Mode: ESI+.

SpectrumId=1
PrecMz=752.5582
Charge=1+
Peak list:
* 79.0539  102 <C6H7+>
* 81.0697  180 <C6H9+>
* 83.0858  59 <C6H11+>
* 91.0539  188 <C7H7+>
* 93.0696  165 <C7H9+>
* 95.0856  209 <C7H11+>
* 97.0649  97 <C6H9O+>
* 105.0698  148 <C8H9+>
* 107.0854  124 <C8H11+>
* 109.1012  100 <C8H13+>
* 117.0692  61 <C9H9+>
* 119.0853  199 <C9H11+>
* 121.1013  167 <C9H13+>
* 129.0547  111 <C6H9O3+>
* 131.0853  73 <C10H11+>
* 133.1009  128 <C10H13+>
* 135.1167  96 <C10H15+>
* 145.1009  48 <C11H13+>
* 147.1167  77 <C11H15+>
* 157.1001  48
* 168.0777  85 <C5H15NO3P+>
* 171.1173  52 <C13H15+>
* 184.0731  93
* 203.1796  132 <C15H23+>
* 269.2261  65 <C20H29+>
* 294.3156  184 <C20H40N+>
* 307.2993  131 <C21H39O+>
* 330.2791  71 <C22H36NO+>
* 361.2727  999 <C23H37O3+>
* 362.2764  230
* 392.2918  610 <C20H43NO4P+>
* 393.2960  114
* 484.2798  121
* 611.5376  234 <C41H71O3+ (C2H8NO4P lost)>
* 612.5402  86
* 752.5560  959 <precursor>
END
The ion is C43H79NO7P+. Observed at 1107 s.

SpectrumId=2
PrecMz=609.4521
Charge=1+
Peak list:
* 79.0540  76 <C6H7+>
* 81.0697  157 <C6H9+>
* 91.0542  141 <C7H7+>
* 93.0698  150 <C7H9+>
* 95.0858  175 <C7H11+>
* 105.0700  130 <C8H9+>
* 107.0863  119 <C8H11+>
* 109.1009  98 <C8H13+>
* 117.0697  71 <C9H9+>
* 119.0854  173 <C9H11+>
* 121.1011  129 <C9H13+>
* 123.1175  56 <C9H15+>
* 131.0858  92 <C10H11+>
* 133.1013  189 <C10H13+>
* 135.1171  133 <C10H15+>
* 145.1011  115 <C11H13+>
* 147.1173  108 <C11H15+>
* 149.1337  89
* 157.1013  60 <C12H13+>
* 159.1169  137 <C12H15+>
* 161.1329  204 <C12H17+>
* 163.1479  64 <C12H19+>
* 171.1171  105 <C13H15+>
* 173.1327  97 <C13H17+>
* 175.1486  128 <C13H19+>
* 184.0726  118
* 185.1315  88
* 215.1797  58 <C16H23+>
* 241.1957  147
* 257.1906  78 <C18H25O+>
* 259.2064  157 <C18H27O+>
* 333.2430  388
* 334.2468  73
* 591.4387  58
* 607.4370  99
* 609.4506  999 <precursor>
END
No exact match. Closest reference: DG 36:6 ([M+H]+ 613.4827), shifted by -4.0313 (-H4). Likely C39H60O5, observed as [M+H]+. The scaffold is a hypothesis. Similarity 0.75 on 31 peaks. Observed at 1117 s.

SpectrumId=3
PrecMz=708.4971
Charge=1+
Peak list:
* 86.0963  90 <C5H12N+>
* 104.1069  396 <C5H14NO+>
* 124.9994  54 <C2H6O4P+>
* 184.0733  999
* 185.0768  48
* 708.4946  380 <precursor>
END
Level 3: PC O-32:6 | C40H70NO7P | [M+H]+. Observed at 1112 s.

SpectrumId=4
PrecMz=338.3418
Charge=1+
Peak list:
* 69.0697  66
* 71.0852  26
* 79.0541  28
* 81.0698  65 <C6H9+>
* 83.0855  139 <C6H11+>
* 85.1012  27 <C6H13+>
* 86.0601  31 <C4H8NO+>
* 93.0699  54 <C7H9+>
* 95.0855  80 <C7H11+>
* 97.0649  52 <C6H9O+>
* 97.1012  116 <C7H13+>
* 100.0758  62 <C5H10NO+>
* 107.0857  47 <C8H11+>
* 109.1012  45 <C8H13+>
* 111.0805  47 <C7H11O+>
* 111.1168  43 <C8H15+>
* 114.0914  56 <C6H12NO+>
* 121.1012  51 <C9H13+>
* 123.1170  22 <C9H15+>
* 125.0962  26 <C8H13O+>
* 128.1071  30 <C7H14NO+>
* 135.1169  48 <C10H15+>
* 139.1120  17 <C9H15O+ (C13H29N lost)>
* 142.1228  22 <C8H16NO+ (C14H28 lost)>
* 149.1326  31 <C11H17+ (C11H27NO lost)>
* 156.1384  16 <C9H18NO+ (C13H26 lost)>
* 163.1483  17 <C12H19+ (C10H25NO lost)>
* 198.1854  17 <C12H24NO+ (C10H20 lost)>
* 212.2010  18 <C13H26NO+ (C9H18 lost)>
* 226.2168  17 <C14H28NO+ (C8H16 lost)>
* 240.2322  18 <C15H30NO+ (C7H14 lost)>
* 303.3047  81 <C22H39+ (H2O + NH3 lost)>
* 304.3082  18
* 321.3151  205 <C22H41O+ (NH3 lost)>
* 322.3188  46
* 338.3418  999 <precursor>
END
FA 22:1 amide, C22H43NO, [M+H]+ (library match). Observed at 1131 s.

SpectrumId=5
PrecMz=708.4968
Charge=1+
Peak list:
* 86.0965  78 <C5H12N+>
* 104.1069  418 <C5H14NO+>
* 124.9999  60 <C2H6O4P+>
* 184.0732  999
* 185.0763  55
* 708.4933  361 <precursor>
END
Lipid: PC O-32:6 (C40H70NO7P, [M+H]+). Sum composition; the individual chains are not resolved. Observed at 1111 s.

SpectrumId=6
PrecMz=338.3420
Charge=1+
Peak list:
* 69.0699  66
* 71.0854  25
* 79.0543  28
* 81.0699  64 <C6H9+>
* 83.0856  133 <C6H11+>
* 85.1013  26 <C6H13+>
* 86.0601  30 <C4H8NO+>
* 93.0700  53 <C7H9+>
* 95.0857  78 <C7H11+>
* 97.0649  53 <C6H9O+>
* 97.1014  116 <C7H13+>
* 100.0760  62 <C5H10NO+>
* 107.0858  46 <C8H11+>
* 109.1014  45 <C8H13+>
* 111.0807  43 <C7H11O+>
* 111.1171  41 <C8H15+>
* 114.0916  55 <C6H12NO+>
* 121.1014  50 <C9H13+>
* 123.1171  21 <C9H15+>
* 125.0963  26 <C8H13O+>
* 128.1071  33 <C7H14NO+>
* 135.1171  48 <C10H15+>
* 139.1122  18 <C9H15O+ (C13H29N lost)>
* 142.1228  19 <C8H16NO+ (C14H28 lost)>
* 149.1326  29 <C11H17+ (C11H27NO lost)>
* 156.1386  16 <C9H18NO+ (C13H26 lost)>
* 184.1698  16 <C11H22NO+ (C11H22 lost)>
* 212.2012  16 <C13H26NO+ (C9H18 lost)>
* 226.2162  17 <C14H28NO+ (C8H16 lost)>
* 240.2324  16 <C15H30NO+ (C7H14 lost)>
* 254.2484  17 <C16H32NO+ (C6H12 lost)>
* 303.3048  80 <C22H39+ (H2O + NH3 lost)>
* 304.3078  16
* 321.3152  192 <C22H41O+ (NH3 lost)>
* 322.3188  42
* 338.3418  999 <precursor>
END
C22H43NO, seen as [M+H]+: FA 22:1 amide. Observed at 1128 s.

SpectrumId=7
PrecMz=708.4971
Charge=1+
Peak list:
* 86.0961  69 <C5H12N+>
* 104.1070  404 <C5H14NO+>
* 124.9998  51 <C2H6O4P+>
* 184.0733  999
* 185.0762  52
* 708.4953  410 <precursor>
END
Level 3: PC O-32:6 | C40H70NO7P | [M+H]+. Only the total of carbons and double bonds is known. Observed at 1114 s.

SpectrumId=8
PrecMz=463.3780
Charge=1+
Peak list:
* 69.0695  52 <C5H9+>
* 71.0853  68 <C5H11+>
* 81.0695  91 <C6H9+>
* 83.0853  112 <C6H11+>
* 85.1014  89 <C6H13+>
* 95.0853  148 <C7H11+>
* 97.1014  89 <C7H13+>
* 99.0442  41 <C5H7O2+>
* 105.0702  47 <C8H9+>
* 107.0853  46 <C8H11+>
* 109.0646  120 <C7H9O+>
* 109.1009  57 <C8H13+>
* 123.0810  123 <C8H11O+>
* 125.0596  202 <C7H9O2+>
* 127.0750  228 <C7H11O2+>
* 137.0595  60 <C8H9O2+>
* 139.0752  999 <C8H11O2+>
* 140.0797  82
* 151.0759  103 <C9H11O2+>
* 165.0911  43 <C10H13O2+>
* 167.0706  40 <C9H11O3+>
* 177.0910  112 <C11H13O2+>
* 347.3303  48 <C24H43O+ (C5H8O3 lost)>
* 417.3714  49 <C28H49O2+ (CH2O2 lost)>
* 445.3673  263 <C29H49O3+ (H2O lost)>
* 446.3718  82
* 463.3771  899 <precursor>
END
The ion is C29H51O4+. Observed at 1147 s.

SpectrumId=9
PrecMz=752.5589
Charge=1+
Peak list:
* 67.0539  57 <C5H7+>
* 79.0540  124 <C6H7+>
* 81.0697  178 <C6H9+>
* 83.0854  57 <C6H11+>
* 91.0541  165 <C7H7+>
* 93.0698  165 <C7H9+>
* 95.0855  202 <C7H11+>
* 97.0647  108 <C6H9O+>
* 105.0700  149 <C8H9+>
* 107.0856  119 <C8H11+>
* 109.1014  107 <C8H13+>
* 117.0699  85 <C9H9+>
* 119.0855  209 <C9H11+>
* 121.1011  157 <C9H13+>
* 129.0541  96 <C6H9O3+>
* 131.0855  75 <C10H11+>
* 133.1008  138 <C10H13+>
* 135.1169  97 <C10H15+>
* 145.1017  65 <C11H13+>
* 147.1166  75 <C11H15+>
* 168.0790  53 <C5H15NO3P+>
* 171.1165  55 <C13H15+>
* 184.0733  89
* 203.1797  141 <C15H23+>
* 294.3155  182 <C20H40N+>
* 307.2998  138 <C21H39O+>
* 330.2794  58 <C22H36NO+>
* 361.2736  999 <C23H37O3+>
* 362.2774  219
* 392.2922  560 <C20H43NO4P+>
* 393.2959  91
* 484.2809  115 <C25H43NO6P+>
* 611.5382  222 <C41H71O3+ (C2H8NO4P lost)>
* 612.5422  85
* 613.5478  56
* 752.5563  891 <precursor>
END
The ion is C43H79NO7P+. Observed at 1104 s.

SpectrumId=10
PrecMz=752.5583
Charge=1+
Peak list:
* 79.0538  169 <C6H7+>
* 81.0698  161 <C6H9+>
* 83.0852  65 <C6H11+>
* 91.0542  174 <C7H7+>
* 93.0697  188 <C7H9+>
* 95.0853  248 <C7H11+>
* 97.0647  135 <C6H9O+>
* 97.1013  57 <C7H13+>
* 105.0698  143 <C8H9+>
* 107.0856  158 <C8H11+>
* 109.1010  111 <C8H13+>
* 117.0697  80 <C9H9+>
* 119.0854  217 <C9H11+>
* 121.1013  182 <C9H13+>
* 129.0540  112 <C6H9O3+>
* 131.0857  79 <C10H11+>
* 133.1005  139 <C10H13+>
* 135.1164  114 <C10H15+>
* 145.1015  66 <C11H13+>
* 147.1169  79 <C11H15+>
* 157.1013  66 <C12H13+>
* 171.1165  57 <C13H15+>
* 184.0736  115
* 203.1793  180 <C15H23+>
* 294.3157  195 <C20H40N+>
* 307.3001  161 <C21H39O+>
* 330.2787  60 <C22H36NO+>
* 361.2734  978 <C23H37O3+>
* 362.2778  219
* 392.2924  561 <C20H43NO4P+>
* 393.2957  117
* 484.2822  125 <C25H43NO6P+>
* 611.5378  245 <C41H71O3+ (C2H8NO4P lost)>
* 612.5417  96
* 613.5500  59
* 752.5560  999 <precursor>
END
The ion is C43H79NO7P+. Class: Glycerophospholipids. Observed at 1138 s.

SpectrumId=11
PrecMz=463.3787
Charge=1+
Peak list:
* 69.0698  51 <C5H9+>
* 81.0696  107 <C6H9+>
* 83.0852  102 <C6H11+>
* 85.1015  113 <C6H13+>
* 93.0694  45 <C7H9+>
* 95.0854  120 <C7H11+>
* 97.1006  86 <C7H13+>
* 99.0438  43 <C5H7O2+>
* 105.0693  43 <C8H9+>
* 109.0654  87 <C7H9O+>
* 109.1003  66 <C8H13+>
* 111.1172  74 <C8H15+>
* 123.0805  92 <C8H11O+>
* 123.1163  55 <C9H15+>
* 125.0594  220 <C7H9O2+>
* 127.0746  277 <C7H11O2+>
* 137.0599  86 <C8H9O2+>
* 139.0751  999 <C8H11O2+>
* 140.0784  67
* 151.0748  114 <C9H11O2+>
* 165.0909  46 <C10H13O2+>
* 177.0915  130 <C11H13O2+>
* 184.0740  48
* 347.3309  41 <C24H43O+ (C5H8O3 lost)>
* 445.3657  271 <C29H49O3+ (H2O lost)>
* 446.3698  67
* 463.3769  895 <precursor>
END
The ion is C29H51O4+. Observed at 1149 s.

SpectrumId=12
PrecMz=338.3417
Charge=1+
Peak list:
* 69.0697  65
* 71.0854  25
* 79.0541  26
* 81.0698  63 <C6H9+>
* 83.0855  135 <C6H11+>
* 85.1011  27 <C6H13+>
* 86.0600  30 <C4H8NO+>
* 93.0699  49 <C7H9+>
* 95.0856  78 <C7H11+>
* 97.0648  49 <C6H9O+>
* 97.1012  115 <C7H13+>
* 100.0758  63 <C5H10NO+>
* 107.0857  45 <C8H11+>
* 109.1012  48 <C8H13+>
* 111.0805  43 <C7H11O+>
* 111.1170  43 <C8H15+>
* 114.0915  52 <C6H12NO+>
* 121.1013  49 <C9H13+>
* 123.1167  21 <C9H15+>
* 125.0961  27 <C8H13O+>
* 128.1070  31 <C7H14NO+>
* 135.1170  47 <C10H15+>
* 142.1230  20 <C8H16NO+ (C14H28 lost)>
* 149.1324  29 <C11H17+ (C11H27NO lost)>
* 156.1385  17 <C9H18NO+ (C13H26 lost)>
* 198.1855  17 <C12H24NO+ (C10H20 lost)>
* 212.2008  18 <C13H26NO+ (C9H18 lost)>
* 226.2167  19 <C14H28NO+ (C8H16 lost)>
* 240.2323  17 <C15H30NO+ (C7H14 lost)>
* 254.2479  17 <C16H32NO+ (C6H12 lost)>
* 268.2634  17 <C17H34NO+ (C5H10 lost)>
* 303.3046  81 <C22H39+ (H2O + NH3 lost)>
* 304.3080  17
* 321.3152  207 <C22H41O+ (NH3 lost)>
* 322.3188  43
* 338.3419  999 <precursor>
END
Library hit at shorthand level: FA 22:1 amide | C22H43NO | [M+H]+. Observed at 1129 s.

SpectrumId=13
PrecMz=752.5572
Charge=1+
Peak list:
* 67.0542  72 <C5H7+>
* 79.0543  126 <C6H7+>
* 81.0698  191 <C6H9+>
* 83.0858  56 <C6H11+>
* 91.0542  183 <C7H7+>
* 93.0700  185 <C7H9+>
* 95.0859  151 <C7H11+>
* 97.0646  140 <C6H9O+>
* 97.1012  67 <C7H13+>
* 105.0697  107 <C8H9+>
* 107.0853  129 <C8H11+>
* 109.1007  101 <C8H13+>
* 117.0704  58 <C9H9+>
* 119.0859  231 <C9H11+>
* 121.1014  140 <C9H13+>
* 123.1172  68 <C9H15+>
* 129.0546  95 <C6H9O3+>
* 131.0855  71 <C10H11+>
* 133.1019  140 <C10H13+>
* 135.1171  97 <C10H15+>
* 147.1177  82 <C11H15+>
* 157.1018  60 <C12H13+>
* 168.0786  66 <C5H15NO3P+>
* 184.0726  85
* 203.1806  157
* 294.3160  215 <C20H40N+>
* 307.3008  158 <C21H39O+>
* 330.2794  62 <C22H36NO+>
* 361.2742  999 <C23H37O3+>
* 362.2773  239
* 392.2929  600 <C20H43NO4P+>
* 393.2964  124
* 484.2816  121 <C25H43NO6P+>
* 611.5384  226 <C41H71O3+ (C2H8NO4P lost)>
* 612.5416  116
* 752.5574  994 <precursor>
END
The ion is C43H79NO7P+. Class: Glycerophospholipids. Observed at 1135 s.

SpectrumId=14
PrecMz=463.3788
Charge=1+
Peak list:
* 81.0696  66 <C6H9+>
* 83.0849  66 <C6H11+>
* 85.1009  53 <C6H13+>
* 95.0852  68 <C7H11+>
* 97.1008  63 <C7H13+>
* 105.0692  36 <C8H9+>
* 107.0853  31 <C8H11+>
* 109.0646  70 <C7H9O+>
* 109.1016  57 <C8H13+>
* 123.0805  78 <C8H11O+>
* 125.0598  114 <C7H9O2+>
* 127.0755  168 <C7H11O2+>
* 137.0598  52 <C8H9O2+>
* 139.0752  692 <C8H11O2+>
* 140.0795  34
* 149.0607  36 <C9H9O2+>
* 149.0955  29 <C10H13O+>
* 151.0742  61
* 165.0910  31 <C10H13O2+>
* 167.0703  29 <C9H11O3+>
* 177.0906  87 <C11H13O2+>
* 319.2976  32
* 347.3295  36 <C24H43O+ (C5H8O3 lost)>
* 417.3714  49 <C28H49O2+ (CH2O2 lost)>
* 445.3672  281 <C29H49O3+ (H2O lost)>
* 446.3718  69
* 463.3773  999 <precursor>
END
The ion is C29H51O4+. Observed at 1146 s.

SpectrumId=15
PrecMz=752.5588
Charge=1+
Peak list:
* 67.0541  62 <C5H7+>
* 79.0543  104 <C6H7+>
* 81.0695  181 <C6H9+>
* 83.0855  57 <C6H11+>
* 91.0541  144 <C7H7+>
* 93.0697  175 <C7H9+>
* 95.0855  180 <C7H11+>
* 97.0646  101 <C6H9O+>
* 105.0694  124 <C8H9+>
* 107.0857  128 <C8H11+>
* 109.1007  98 <C8H13+>
* 117.0698  47 <C9H9+>
* 119.0855  185 <C9H11+>
* 121.1016  130 <C9H13+>
* 129.0545  112 <C6H9O3+>
* 131.0857  73 <C10H11+>
* 133.1013  142 <C10H13+>
* 135.1166  77 <C10H15+>
* 145.1004  59 <C11H13+>
* 147.1169  92 <C11H15+>
* 157.1004  60 <C12H13+>
* 161.1321  49 <C12H17+>
* 168.0784  72 <C5H15NO3P+>
* 184.0721  68
* 203.1794  167 <C15H23+>
* 294.3151  202 <C20H40N+>
* 307.2996  128 <C21H39O+>
* 330.2777  71 <C22H36NO+>
* 361.2730  999 <C23H37O3+>
* 362.2758  232
* 392.2920  521 <C20H43NO4P+>
* 393.2959  118
* 484.2805  122 <C25H43NO6P+>
* 611.5383  238 <C41H71O3+ (C2H8NO4P lost)>
* 612.5409  78
* 752.5561  947 <precursor>
END
The ion is C43H79NO7P+. Observed at 1136 s.

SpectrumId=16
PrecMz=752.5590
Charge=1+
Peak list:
* 79.0542  98 <C6H7+>
* 81.0698  165 <C6H9+>
* 91.0542  158 <C7H7+>
* 93.0703  178 <C7H9+>
* 95.0857  202 <C7H11+>
* 97.0647  123 <C6H9O+>
* 105.0698  128 <C8H9+>
* 107.0859  113 <C8H11+>
* 109.1012  94 <C8H13+>
* 117.0691  70 <C9H9+>
* 119.0859  185 <C9H11+>
* 121.1011  125 <C9H13+>
* 129.0547  108 <C6H9O3+>
* 131.0852  77 <C10H11+>
* 133.1013  125 <C10H13+>
* 135.1169  81 <C10H15+>
* 145.1016  57 <C11H13+>
* 147.1168  60 <C11H15+>
* 157.1012  49 <C12H13+>
* 168.0790  69 <C5H15NO3P+>
* 171.1172  47 <C13H15+>
* 184.0735  85
* 203.1795  155 <C15H23+>
* 269.2267  50 <C20H29+>
* 294.3160  205 <C20H40N+>
* 307.3004  139 <C21H39O+>
* 330.2792  50 <C22H36NO+>
* 361.2738  999 <C23H37O3+>
* 362.2773  226
* 392.2920  598 <C20H43NO4P+>
* 393.2955  95
* 484.2817  128 <C25H43NO6P+>
* 611.5368  193
* 612.5414  98
* 613.5533  56 <C41H73O3+ (C2H6NO4P lost)>
* 752.5571  945 <precursor>
END
The ion is C43H79NO7P+. Class: Glycerophospholipids. Observed at 1121 s.

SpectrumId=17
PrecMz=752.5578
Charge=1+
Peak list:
* 67.0542  49 <C5H7+>
* 79.0540  108 <C6H7+>
* 81.0698  143 <C6H9+>
* 91.0543  167 <C7H7+>
* 93.0698  169 <C7H9+>
* 95.0856  182 <C7H11+>
* 97.0647  124 <C6H9O+>
* 105.0700  114 <C8H9+>
* 107.0854  101 <C8H11+>
* 109.1009  91 <C8H13+>
* 117.0703  63 <C9H9+>
* 119.0857  183 <C9H11+>
* 121.1007  140 <C9H13+>
* 129.0546  110 <C6H9O3+>
* 131.0852  73 <C10H11+>
* 133.1017  120 <C10H13+>
* 135.1167  92 <C10H15+>
* 145.1016  61 <C11H13+>
* 147.1175  62 <C11H15+>
* 157.1009  53 <C12H13+>
* 168.0785  62 <C5H15NO3P+>
* 184.0740  98
* 203.1791  138 <C15H23+>
* 269.2272  51 <C20H29+>
* 294.3157  184 <C20H40N+>
* 307.3001  143 <C21H39O+>
* 330.2796  71 <C22H36NO+>
* 361.2738  999 <C23H37O3+>
* 362.2764  212
* 392.2923  586 <C20H43NO4P+>
* 393.2962  114
* 484.2824  118 <C25H43NO6P+>
* 611.5394  234 <C41H71O3+ (C2H8NO4P lost)>
* 612.5422  95
* 613.5525  56
* 752.5571  935 <precursor>
END
The ion is C43H79NO7P+. Observed at 1120 s.

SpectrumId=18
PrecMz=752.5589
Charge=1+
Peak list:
* 79.0539  114 <C6H7+>
* 81.0695  164 <C6H9+>
* 83.0854  55 <C6H11+>
* 91.0542  154 <C7H7+>
* 93.0695  174 <C7H9+>
* 95.0854  219 <C7H11+>
* 97.0646  117 <C6H9O+>
* 105.0698  117 <C8H9+>
* 107.0854  115 <C8H11+>
* 109.1013  104 <C8H13+>
* 117.0693  54 <C9H9+>
* 119.0855  170 <C9H11+>
* 121.1010  131 <C9H13+>
* 129.0546  79 <C6H9O3+>
* 131.0852  77 <C10H11+>
* 133.1014  122 <C10H13+>
* 135.1171  88 <C10H15+>
* 145.1016  57 <C11H13+>
* 147.1168  61 <C11H15+>
* 157.1021  58 <C12H13+>
* 168.0784  80 <C5H15NO3P+>
* 171.1185  52
* 184.0728  96
* 203.1793  146 <C15H23+>
* 269.2262  49 <C20H29+>
* 294.3162  188 <C20H40N+>
* 307.3000  156 <C21H39O+>
* 330.2791  73 <C22H36NO+>
* 361.2733  999 <C23H37O3+>
* 362.2766  226
* 392.2919  562 <C20H43NO4P+>
* 393.2940  114
* 484.2810  130 <C25H43NO6P+>
* 611.5395  223 <C41H71O3+ (C2H8NO4P lost)>
* 612.5412  85
* 752.5563  935 <precursor>
END
The ion is C43H79NO7P+. Class: Glycerophospholipids. Observed at 1105 s.

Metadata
Organism or sample type: Orbicella faveolata
Mass spectrometer: impact II
Preparation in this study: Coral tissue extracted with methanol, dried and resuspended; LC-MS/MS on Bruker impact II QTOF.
This injection: health: healthy (SCTLD absent); material: coral tissue extract; time: Winter; setting: ECA
Title: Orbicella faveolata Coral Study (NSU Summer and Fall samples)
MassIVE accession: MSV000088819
